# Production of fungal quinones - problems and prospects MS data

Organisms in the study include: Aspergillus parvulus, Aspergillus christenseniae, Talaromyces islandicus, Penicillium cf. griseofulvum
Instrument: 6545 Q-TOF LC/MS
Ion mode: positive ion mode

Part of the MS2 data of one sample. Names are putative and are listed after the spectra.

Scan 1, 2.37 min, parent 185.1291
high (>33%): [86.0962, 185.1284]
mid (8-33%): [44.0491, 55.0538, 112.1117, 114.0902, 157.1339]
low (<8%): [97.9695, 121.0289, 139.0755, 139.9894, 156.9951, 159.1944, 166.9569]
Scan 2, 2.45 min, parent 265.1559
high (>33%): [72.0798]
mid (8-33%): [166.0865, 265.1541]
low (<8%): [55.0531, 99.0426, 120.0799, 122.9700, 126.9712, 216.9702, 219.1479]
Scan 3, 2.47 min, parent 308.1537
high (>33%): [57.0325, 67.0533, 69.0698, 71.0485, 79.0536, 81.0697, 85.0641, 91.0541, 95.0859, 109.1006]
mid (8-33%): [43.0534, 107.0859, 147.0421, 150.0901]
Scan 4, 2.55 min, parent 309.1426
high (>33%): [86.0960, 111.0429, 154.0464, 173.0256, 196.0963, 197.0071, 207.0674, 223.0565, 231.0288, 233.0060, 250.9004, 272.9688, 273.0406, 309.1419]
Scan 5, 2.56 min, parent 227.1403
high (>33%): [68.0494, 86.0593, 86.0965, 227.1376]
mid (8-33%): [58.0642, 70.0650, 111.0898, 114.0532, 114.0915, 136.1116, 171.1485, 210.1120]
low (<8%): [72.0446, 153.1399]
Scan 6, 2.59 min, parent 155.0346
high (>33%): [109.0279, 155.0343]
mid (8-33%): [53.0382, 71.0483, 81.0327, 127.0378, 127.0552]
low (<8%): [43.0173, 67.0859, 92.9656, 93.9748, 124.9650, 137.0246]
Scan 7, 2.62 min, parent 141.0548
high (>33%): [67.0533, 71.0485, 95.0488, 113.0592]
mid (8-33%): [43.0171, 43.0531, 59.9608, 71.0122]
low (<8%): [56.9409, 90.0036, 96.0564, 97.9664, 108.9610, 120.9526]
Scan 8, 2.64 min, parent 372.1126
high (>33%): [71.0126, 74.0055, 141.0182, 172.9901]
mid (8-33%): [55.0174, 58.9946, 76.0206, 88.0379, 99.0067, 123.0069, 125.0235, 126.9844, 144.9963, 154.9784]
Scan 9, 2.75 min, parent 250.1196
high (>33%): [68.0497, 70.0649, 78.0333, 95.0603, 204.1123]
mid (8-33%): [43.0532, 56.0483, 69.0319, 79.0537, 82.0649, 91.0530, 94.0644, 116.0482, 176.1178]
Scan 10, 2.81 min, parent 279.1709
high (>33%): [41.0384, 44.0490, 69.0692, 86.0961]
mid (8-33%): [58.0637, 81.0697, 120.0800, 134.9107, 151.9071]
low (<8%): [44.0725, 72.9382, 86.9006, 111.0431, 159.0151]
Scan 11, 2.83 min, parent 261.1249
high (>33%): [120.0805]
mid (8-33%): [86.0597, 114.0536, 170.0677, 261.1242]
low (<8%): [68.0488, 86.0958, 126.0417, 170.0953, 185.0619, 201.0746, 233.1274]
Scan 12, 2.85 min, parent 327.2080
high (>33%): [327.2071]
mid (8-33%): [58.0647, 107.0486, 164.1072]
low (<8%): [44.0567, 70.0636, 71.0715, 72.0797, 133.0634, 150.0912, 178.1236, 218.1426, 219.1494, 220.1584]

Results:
1 (185.1291): The ion is C9H17N2O2+. Class: Carboxylic acids and derivatives.
Fragment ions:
  44.0491 C2H6N+
  55.0538 C4H7+
  86.0962 C5H12N+
  112.1117 C7H14N+
  114.0902 C6H12NO+
  157.1339 C8H17N2O+
  185.1284 precursor
2 (265.1559): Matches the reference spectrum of Valylphenylalanine. Formula C14H20N2O3, ion [M+H]+, structure C(C)(C)C(N)C(=O)NC(Cc1ccccc1)C(=O)O. (Organic acids and derivatives / Carboxylic acids and derivatives).
Fragment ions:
  55.0531 C4H7+
  72.0798 C4H10N+ valine immonium
  120.0799 C8H10N+ phenylalanine immonium
  166.0865 C9H12NO2+
  219.1479 C13H19N2O+
  265.1541 precursor
3 (308.1537): Ion C13H26NO5S+, likely [M+H]+ of C13H25NO5S; structure open. Class: Carboxylic acids and derivatives.
Fragment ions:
  43.0534 C3H7+
  57.0325 C3H5O+
  67.0533 C5H7+
  69.0698 C5H9+
  71.0485 C4H7O+
  79.0536 C6H7+
  81.0697 C6H9+
  85.0641 C5H9O+
  91.0541 C7H7+
  95.0859 C7H11+
  107.0859 C8H11+
  109.1006 C8H13+
  150.0901 C9H12NO+
4 (309.1426): No annotation.
5 (227.1403): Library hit: cyclo(L-Leu-L-4-Hyp); C11H18N2O3; [M+H]+; CC(C)CC1NC(=O)C2CC(O)CN2C1=O. Isomers are not excluded. Compound class: Organic acids and derivatives / Carboxylic acids and derivatives.
Fragment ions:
  58.0642 C3H8N+
  68.0494 C4H6N+
  70.0650 C4H8N+
  72.0446 C3H6NO+
  86.0593 C4H8NO+
  86.0965 C5H12N+
  114.0915 C6H12NO+
  136.1116 C9H14N+
  171.1485 C9H19N2O+
  210.1120 C11H16NO3+
  227.1376 precursor
6 (155.0346): Ion C7H7O4+, likely [M+H]+ of C7H6O4; structure open. Class: Organooxygen compounds.
Structure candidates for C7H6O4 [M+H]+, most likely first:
  Terreic acid, CC1=C(O)C(=O)C2OC2C1=O 0.30
  2,5,6-trihydroxycyclohepta-2,4,6-trien-1-one, O=c1cc(O)c(O)ccc1O 0.07
  patulin, O=C1C=C2C(=CCOC2O)O1 0.04
  3,5-dihydroxy-2-methylcyclohexa-2,5-diene-1,4-dione, CC1=C(O)C(=O)C(O)=CC1=O 0.04
  O=C1C=C(CO)C(=O)C2OC12 0.03
  something else 0.52
Fragment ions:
  43.0173 C2H3O+
  53.0382 C4H5+
  71.0483 C4H7O+
  81.0327 C5H5O+
  109.0279 C6H5O2+
  127.0378 C6H7O3+
  155.0343 precursor
7 (141.0548): The ion is C7H9O3+.
Fragment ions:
  43.0171 C2H3O+
  43.0531 C3H7+
  67.0533 C5H7+
  71.0122 C3H3O2+
  71.0485 C4H7O+
  95.0488 C6H7O+
  113.0592 C6H9O2+
8 (372.1126): Ion C16H22NO7S+, likely [M+H]+ of C16H21NO7S; structure open. Class: Carboxylic acids and derivatives.
Fragment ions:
  55.0174 C3H3O+
  58.9946 C2H3S+
  71.0126 C3H3O2+
  74.0055 C2H4NS+
  76.0206 C2H6NS+
  88.0379 C3H6NO2+
  99.0067 C4H3O3+
  125.0235 C6H5O3+
  126.9844 C5H3O2S+
  141.0182 C6H5O4+
  172.9901 C6H5O4S+
9 (250.1196): Ion C12H16N3O3+, likely [M+H]+ of C12H15N3O3; structure open.
Fragment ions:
  43.0532 C3H7+
  56.0483 C3H6N+
  68.0497 C4H6N+
  70.0649 C4H8N+
  78.0333 C5H4N+
  79.0537 C6H7+
  82.0649 C5H8N+
  91.0530 C7H7+
  94.0644 C6H8N+
  95.0603 C5H7N2+
  116.0482 C8H6N+
  176.1178 C10H14N3+
  204.1123 C11H14N3O+
10 (279.1709): [M+H]+ of C15H22N2O3: H-Ile-Phe, CCC(C)C(N)C(=O)NC(Cc1ccccc1)C(=O)O, or an isomer much like it. Class: Carboxylic acids and derivatives.
Structure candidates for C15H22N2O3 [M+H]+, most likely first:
  H-Ile-Phe, CCC(C)C(N)C(=O)NC(Cc1ccccc1)C(=O)O 0.95
  something else 0.05
Fragment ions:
  41.0384 C3H5+
  44.0490 C2H6N+
  69.0692 C5H9+
  81.0697 C6H9+
  86.0961 C5H12N+
  111.0431 C6H7O2+
  120.0800 C8H10N+
11 (261.1249): C14H16N2O3, [M+H]+: cyclo(Phe-4-Hyp) or an isomer (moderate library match). O=C1NC(Cc2ccccc2)C(=O)N2CC(O)CC12 Could also be cyclo(-L-Phe-D-6-Hyp) (O=C1C(Cc2ccccc2)NC(=O)C2(O)CCCN12). Class: Carboxylic acids and derivatives.
Fragment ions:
  114.0536 C5H8NO2+
  120.0805 C8H10N+
  170.0677 C7H10N2O3+•
  233.1274 C13H17N2O2+
  261.1242 precursor
12 (327.2080): The ion is C20H27N2O2+.
Fragment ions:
  58.0647 C3H8N+
  72.0797 C4H10N+
  107.0486 C7H7O+
  133.0634 C9H9O+
  150.0912 C9H12NO+
  164.1072 C10H14NO+
  219.1494 C13H19N2O+
  327.2071 precursor
